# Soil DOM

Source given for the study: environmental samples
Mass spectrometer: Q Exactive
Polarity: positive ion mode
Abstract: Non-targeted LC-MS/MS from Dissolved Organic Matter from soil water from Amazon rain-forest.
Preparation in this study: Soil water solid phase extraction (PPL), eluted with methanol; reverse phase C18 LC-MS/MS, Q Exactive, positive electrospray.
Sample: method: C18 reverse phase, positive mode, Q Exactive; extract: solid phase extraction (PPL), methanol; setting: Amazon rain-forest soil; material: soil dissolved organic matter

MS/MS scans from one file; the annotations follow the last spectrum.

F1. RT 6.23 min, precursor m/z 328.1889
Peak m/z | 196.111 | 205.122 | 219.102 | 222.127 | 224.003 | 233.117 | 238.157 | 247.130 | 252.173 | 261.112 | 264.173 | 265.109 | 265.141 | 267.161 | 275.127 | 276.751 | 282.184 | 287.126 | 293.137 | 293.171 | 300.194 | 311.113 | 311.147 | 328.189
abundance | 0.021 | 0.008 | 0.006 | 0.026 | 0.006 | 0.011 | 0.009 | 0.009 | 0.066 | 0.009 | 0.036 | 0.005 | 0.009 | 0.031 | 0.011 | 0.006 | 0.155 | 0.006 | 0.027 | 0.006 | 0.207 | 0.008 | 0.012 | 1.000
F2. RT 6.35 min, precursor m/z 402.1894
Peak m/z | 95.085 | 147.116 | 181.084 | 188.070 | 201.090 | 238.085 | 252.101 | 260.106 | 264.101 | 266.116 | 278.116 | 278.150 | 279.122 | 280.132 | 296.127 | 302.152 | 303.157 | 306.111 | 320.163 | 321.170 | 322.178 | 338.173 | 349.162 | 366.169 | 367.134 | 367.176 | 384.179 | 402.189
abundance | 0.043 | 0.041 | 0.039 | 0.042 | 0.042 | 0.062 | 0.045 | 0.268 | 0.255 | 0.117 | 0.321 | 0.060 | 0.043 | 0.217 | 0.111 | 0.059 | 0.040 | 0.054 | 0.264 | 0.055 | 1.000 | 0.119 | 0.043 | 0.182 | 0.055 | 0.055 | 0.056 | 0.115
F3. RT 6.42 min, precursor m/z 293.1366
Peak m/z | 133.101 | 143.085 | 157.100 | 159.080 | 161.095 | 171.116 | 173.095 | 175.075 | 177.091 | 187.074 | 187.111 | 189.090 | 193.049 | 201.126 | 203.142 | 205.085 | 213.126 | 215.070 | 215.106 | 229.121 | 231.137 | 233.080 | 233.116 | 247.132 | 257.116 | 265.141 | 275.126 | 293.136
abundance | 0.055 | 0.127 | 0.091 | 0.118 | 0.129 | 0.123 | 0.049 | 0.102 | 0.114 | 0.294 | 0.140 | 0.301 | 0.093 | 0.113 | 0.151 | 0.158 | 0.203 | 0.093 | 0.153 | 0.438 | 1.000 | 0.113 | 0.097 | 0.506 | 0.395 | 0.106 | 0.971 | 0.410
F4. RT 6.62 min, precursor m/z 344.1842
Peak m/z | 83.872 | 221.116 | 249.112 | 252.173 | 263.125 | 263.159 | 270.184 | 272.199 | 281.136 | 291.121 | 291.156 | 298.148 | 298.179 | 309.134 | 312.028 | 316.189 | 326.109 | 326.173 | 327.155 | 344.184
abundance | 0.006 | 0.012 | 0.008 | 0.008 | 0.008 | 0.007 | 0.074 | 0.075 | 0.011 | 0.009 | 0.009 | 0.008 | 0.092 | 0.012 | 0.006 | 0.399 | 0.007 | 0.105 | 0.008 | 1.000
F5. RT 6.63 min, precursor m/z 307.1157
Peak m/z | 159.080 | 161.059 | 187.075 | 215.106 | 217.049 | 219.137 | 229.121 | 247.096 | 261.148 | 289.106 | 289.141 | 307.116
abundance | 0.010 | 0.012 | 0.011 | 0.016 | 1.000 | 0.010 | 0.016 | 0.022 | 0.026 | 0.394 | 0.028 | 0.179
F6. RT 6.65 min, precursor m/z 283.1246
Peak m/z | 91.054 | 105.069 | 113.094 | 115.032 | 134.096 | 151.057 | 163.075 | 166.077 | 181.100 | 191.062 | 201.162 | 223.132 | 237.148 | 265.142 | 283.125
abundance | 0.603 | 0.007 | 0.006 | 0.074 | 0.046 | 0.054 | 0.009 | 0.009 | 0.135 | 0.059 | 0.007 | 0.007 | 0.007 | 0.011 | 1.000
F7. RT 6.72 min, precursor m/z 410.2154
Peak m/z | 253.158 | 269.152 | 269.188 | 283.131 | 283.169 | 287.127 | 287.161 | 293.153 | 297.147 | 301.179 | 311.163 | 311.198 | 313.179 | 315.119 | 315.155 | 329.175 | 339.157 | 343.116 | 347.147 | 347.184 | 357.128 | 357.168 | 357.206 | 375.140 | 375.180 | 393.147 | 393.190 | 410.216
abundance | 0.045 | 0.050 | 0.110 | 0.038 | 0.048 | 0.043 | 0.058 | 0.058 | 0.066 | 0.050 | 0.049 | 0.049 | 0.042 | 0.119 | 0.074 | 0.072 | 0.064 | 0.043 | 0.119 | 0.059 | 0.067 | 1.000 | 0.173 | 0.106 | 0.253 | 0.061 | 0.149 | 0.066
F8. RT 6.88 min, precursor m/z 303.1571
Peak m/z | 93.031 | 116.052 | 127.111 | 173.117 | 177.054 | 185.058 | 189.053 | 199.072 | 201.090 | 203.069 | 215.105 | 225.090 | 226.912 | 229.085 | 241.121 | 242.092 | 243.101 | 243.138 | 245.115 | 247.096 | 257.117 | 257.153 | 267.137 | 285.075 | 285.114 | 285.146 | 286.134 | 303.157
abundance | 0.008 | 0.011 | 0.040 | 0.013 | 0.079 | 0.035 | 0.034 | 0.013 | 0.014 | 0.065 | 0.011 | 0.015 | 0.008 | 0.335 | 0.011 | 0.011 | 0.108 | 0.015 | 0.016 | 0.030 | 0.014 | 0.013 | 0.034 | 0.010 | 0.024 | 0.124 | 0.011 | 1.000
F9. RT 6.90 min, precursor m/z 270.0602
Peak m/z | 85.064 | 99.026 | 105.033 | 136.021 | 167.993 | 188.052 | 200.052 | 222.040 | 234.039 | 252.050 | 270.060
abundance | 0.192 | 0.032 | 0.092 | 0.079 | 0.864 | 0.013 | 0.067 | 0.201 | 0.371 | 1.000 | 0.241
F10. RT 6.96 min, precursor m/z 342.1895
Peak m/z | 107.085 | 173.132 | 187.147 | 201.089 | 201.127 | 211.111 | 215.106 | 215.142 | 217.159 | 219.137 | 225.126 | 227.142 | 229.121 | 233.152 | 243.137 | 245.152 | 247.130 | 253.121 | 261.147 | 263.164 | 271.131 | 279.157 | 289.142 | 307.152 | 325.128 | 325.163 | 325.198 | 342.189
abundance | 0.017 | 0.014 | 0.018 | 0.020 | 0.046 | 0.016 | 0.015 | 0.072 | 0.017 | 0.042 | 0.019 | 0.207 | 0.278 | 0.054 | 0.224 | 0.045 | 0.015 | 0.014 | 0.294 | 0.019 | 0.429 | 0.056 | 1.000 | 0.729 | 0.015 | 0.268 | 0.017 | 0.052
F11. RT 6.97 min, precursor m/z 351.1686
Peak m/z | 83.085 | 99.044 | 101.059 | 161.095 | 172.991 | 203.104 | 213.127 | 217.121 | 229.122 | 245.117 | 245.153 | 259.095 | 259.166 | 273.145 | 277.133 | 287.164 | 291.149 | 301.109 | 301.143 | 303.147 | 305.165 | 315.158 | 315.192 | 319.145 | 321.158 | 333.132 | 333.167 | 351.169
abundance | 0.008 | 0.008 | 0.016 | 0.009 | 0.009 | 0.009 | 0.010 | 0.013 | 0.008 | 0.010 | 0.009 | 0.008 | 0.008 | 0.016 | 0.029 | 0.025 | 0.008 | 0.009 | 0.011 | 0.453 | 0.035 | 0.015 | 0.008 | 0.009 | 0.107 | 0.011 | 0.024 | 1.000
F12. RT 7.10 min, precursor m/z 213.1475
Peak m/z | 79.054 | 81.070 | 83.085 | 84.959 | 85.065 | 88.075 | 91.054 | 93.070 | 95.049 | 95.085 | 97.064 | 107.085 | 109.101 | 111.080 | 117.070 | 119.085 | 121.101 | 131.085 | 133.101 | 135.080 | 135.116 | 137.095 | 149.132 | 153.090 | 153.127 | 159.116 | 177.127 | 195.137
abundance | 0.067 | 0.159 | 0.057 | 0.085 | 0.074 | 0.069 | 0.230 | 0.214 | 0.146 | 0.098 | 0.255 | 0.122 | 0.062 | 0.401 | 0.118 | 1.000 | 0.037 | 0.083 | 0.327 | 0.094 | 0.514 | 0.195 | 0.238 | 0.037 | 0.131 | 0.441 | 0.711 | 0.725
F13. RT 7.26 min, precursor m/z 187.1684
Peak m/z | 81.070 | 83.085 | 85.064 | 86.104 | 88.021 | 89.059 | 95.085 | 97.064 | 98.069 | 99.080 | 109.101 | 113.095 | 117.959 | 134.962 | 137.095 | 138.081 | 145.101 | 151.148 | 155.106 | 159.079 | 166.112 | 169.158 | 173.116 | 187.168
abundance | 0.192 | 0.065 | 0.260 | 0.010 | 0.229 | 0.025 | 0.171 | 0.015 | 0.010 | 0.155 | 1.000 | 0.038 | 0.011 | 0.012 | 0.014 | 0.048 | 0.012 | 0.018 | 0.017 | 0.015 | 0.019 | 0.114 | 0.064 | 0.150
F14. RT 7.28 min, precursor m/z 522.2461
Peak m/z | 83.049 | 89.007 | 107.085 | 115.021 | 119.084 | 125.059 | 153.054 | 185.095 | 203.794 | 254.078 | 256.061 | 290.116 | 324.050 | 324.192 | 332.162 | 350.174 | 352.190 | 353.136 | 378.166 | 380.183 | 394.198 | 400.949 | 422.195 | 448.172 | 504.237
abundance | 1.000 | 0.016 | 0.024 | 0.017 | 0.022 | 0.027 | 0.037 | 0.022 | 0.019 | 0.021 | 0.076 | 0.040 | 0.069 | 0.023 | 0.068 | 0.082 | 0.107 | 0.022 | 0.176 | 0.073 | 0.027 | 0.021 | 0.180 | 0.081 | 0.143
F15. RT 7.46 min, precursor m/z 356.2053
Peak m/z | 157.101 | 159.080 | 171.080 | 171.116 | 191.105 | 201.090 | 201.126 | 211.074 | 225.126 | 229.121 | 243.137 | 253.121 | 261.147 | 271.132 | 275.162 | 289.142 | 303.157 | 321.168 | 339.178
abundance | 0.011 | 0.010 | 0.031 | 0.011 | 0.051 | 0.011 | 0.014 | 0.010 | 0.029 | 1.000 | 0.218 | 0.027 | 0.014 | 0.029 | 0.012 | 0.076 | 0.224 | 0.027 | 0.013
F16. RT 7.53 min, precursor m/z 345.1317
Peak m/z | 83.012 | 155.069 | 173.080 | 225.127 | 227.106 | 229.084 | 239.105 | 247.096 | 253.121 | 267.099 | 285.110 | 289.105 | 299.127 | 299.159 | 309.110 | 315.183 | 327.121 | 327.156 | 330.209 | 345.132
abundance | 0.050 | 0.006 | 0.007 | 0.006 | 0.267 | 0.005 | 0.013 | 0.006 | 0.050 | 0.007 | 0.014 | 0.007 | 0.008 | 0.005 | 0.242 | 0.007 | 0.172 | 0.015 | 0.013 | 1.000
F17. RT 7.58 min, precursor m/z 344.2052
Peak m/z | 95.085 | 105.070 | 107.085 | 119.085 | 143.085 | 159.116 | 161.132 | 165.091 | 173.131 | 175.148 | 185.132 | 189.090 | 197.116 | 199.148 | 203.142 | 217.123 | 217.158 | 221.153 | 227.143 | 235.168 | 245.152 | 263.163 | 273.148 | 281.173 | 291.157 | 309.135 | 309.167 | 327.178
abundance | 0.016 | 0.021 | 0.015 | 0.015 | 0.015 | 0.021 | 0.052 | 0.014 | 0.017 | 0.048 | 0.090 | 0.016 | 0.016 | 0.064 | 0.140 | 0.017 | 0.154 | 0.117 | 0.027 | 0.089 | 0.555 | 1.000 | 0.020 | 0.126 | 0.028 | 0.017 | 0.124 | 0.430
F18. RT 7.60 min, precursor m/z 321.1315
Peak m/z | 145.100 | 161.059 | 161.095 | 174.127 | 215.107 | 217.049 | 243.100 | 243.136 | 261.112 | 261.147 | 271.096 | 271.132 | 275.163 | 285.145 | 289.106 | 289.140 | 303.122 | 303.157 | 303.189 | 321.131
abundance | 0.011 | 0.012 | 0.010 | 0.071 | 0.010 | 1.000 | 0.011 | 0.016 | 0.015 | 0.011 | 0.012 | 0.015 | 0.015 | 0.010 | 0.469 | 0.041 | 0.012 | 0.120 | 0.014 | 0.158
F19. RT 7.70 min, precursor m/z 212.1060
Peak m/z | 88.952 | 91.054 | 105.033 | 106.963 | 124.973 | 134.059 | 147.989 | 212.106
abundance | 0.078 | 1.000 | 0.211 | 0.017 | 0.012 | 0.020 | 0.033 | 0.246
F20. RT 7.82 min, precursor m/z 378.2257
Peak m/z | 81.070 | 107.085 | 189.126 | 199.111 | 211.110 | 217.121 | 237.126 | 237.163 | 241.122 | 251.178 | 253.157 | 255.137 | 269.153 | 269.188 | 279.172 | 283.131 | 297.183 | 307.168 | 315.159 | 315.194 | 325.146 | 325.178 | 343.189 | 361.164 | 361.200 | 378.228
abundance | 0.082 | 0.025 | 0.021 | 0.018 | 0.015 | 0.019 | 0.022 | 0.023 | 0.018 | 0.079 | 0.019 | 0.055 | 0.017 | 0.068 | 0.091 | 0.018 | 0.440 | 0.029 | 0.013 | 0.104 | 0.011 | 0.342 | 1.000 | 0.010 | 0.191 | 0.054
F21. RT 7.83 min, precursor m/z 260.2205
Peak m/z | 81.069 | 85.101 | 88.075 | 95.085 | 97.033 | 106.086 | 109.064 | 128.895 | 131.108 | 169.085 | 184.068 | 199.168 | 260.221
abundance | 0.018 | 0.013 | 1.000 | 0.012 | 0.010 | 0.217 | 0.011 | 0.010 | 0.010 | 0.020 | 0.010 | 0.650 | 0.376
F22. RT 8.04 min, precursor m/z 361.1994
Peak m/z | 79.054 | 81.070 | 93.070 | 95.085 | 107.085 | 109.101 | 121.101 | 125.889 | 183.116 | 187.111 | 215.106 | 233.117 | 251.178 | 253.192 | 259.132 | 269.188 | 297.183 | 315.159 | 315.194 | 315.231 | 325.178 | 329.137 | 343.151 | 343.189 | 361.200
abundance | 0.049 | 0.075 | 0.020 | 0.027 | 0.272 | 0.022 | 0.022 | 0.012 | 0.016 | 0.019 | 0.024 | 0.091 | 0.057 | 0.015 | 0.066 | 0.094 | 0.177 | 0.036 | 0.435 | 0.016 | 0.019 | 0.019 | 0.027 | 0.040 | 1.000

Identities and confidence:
F1 (328.1889): Assigned ions: 300.194 C19H26NO2+, 282.184 C19H24NO+, 264.173 C19H22N+, 252.173 C18H22N+, 222.127 C16H16N+, 196.111 C14H14N+. Composition C20H26NO3+; not identified further. Confidence 1.00.
F2 (402.1894): C22H28NO6+; most likely C22H27NO6 as [M+H]+. No structure assigned.
F3 (293.1366): Composition C16H21O5+; not identified further.
F4 (344.1842): Composition C20H26NO4+; not identified further.
F5 (307.1157): Fragments: 289.106 C16H17O5+, 217.049 C12H9O4+. C16H19O6+; most likely C16H18O6 as [M+H]+. No structure assigned. Confidence 0.94.
F6 (283.1246): Main product ions: 191.062 C10H11N2S+, 181.100 C14H13+, 151.057 C9H11S+, 134.096 C9H12N+, 115.032 C4H7N2S+, 91.054 C7H7+. Composition C17H19N2S+; not identified further. Likely class: Benzene and substituted derivatives. Confidence 0.98.
F7 (410.2154): C21H32NO7+; most likely C21H28O7 as [M+NH4]+. No structure assigned.
F8 (303.1571): Composition C18H23O4+; not identified further. Confidence 0.95.
F9 (270.0602): C12H16NO2S2+; most likely C12H15NO2S2 as [M+H]+. No structure assigned. Likely class: Benzothiazoles.
Chance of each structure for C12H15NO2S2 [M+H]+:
  0.14 CC(O)(CCO)CSc1nc2ccccc2s1 (in silico)
  0.86 something else
F10 (342.1895): C17H28NO6+; most likely C17H24O6 as [M+NH4]+. No structure assigned.
F11 (351.1686): Fragments: 321.158 C20H21N2O2+, 303.147 C20H19N2O+, 277.133 C18H17N2O+. Composition C21H23N2O3+; not identified further. Confidence 1.00.
F12 (213.1475): Fragments: 195.137 C12H19O2+, 177.127 C12H17O+, 159.116 C12H15+, 135.116 C10H15+, 119.085 C9H11+, 111.080 C7H11O+. C12H21O3+; most likely C12H20O3 as [M+H]+. No structure assigned. Confidence 0.88.
F13 (187.1684): C11H23O2+; most likely C11H22O2 as [M+H]+. No structure assigned.
Chance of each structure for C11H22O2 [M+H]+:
  0.10 2-butyl-4,6-dimethyloxan-4-ol, CCCCC1CC(C)(O)CC(C)O1
  0.08 undec-2-ene-1,4-diol, CCCCCCCC(O)C=CCO
  0.04 2-hydroxyundecan-4-one, CCCCCCCC(=O)CC(C)O
  0.04 2-Hydroxyundecan-6-one, CCCCCC(=O)CCCC(C)O
  0.74 something else
F14 (522.2461): Assigned ions: 504.237 C30H34NO6+, 422.195 C25H28NO5+, 352.190 C22H26NO3+, 83.049 C5H7O+. Composition C30H36NO7+; not identified further. Confidence 0.95.
F15 (356.2053): Peaks explained: 303.157 C18H23O4+, 243.137 C16H19O2+, 229.121 C15H17O2+. Ion formula probably C18H30NO6+. Confidence 0.70.
F16 (345.1317): Composition C19H21O6+; not identified further.
F17 (344.2052): Fragments: 263.163 C16H23O3+, 245.152 C16H21O2+. C17H30NO6+; most likely C17H26O6 as [M+NH4]+. No structure assigned. Confidence 0.99.
F18 (321.1315): Fragment formulas: 289.106 C16H17O5+, 217.049 C12H9O4+. C17H21O6+; most likely C17H20O6 as [M+H]+. No structure assigned. Confidence 0.94.
F19 (212.1060): Fragments: 105.033 C7H5O+, 91.054 C7H7+. Composition C14H14NO+; not identified further. Likely class: Benzene and substituted derivatives. Confidence 1.00.
F20 (378.2257): C21H32NO5+; most likely C21H28O5 as [M+NH4]+. No structure assigned.
F21 (260.2205): Fragment formulas: 199.168 C12H23O2+, 106.086 C4H12NO2+, 88.075 C4H10NO+. Composition C14H30NO3+; not identified further. Likely class: Fatty Acyls. Confidence 1.00.
F22 (361.1994): Fragments: 315.194 C20H27O3+, 297.183 C20H25O2+, 269.188 C19H25O+, 233.117 C14H17O3+, 107.085 C8H11+, 81.070 C6H9+. Composition C21H29O5+; not identified further. Confidence 0.99.
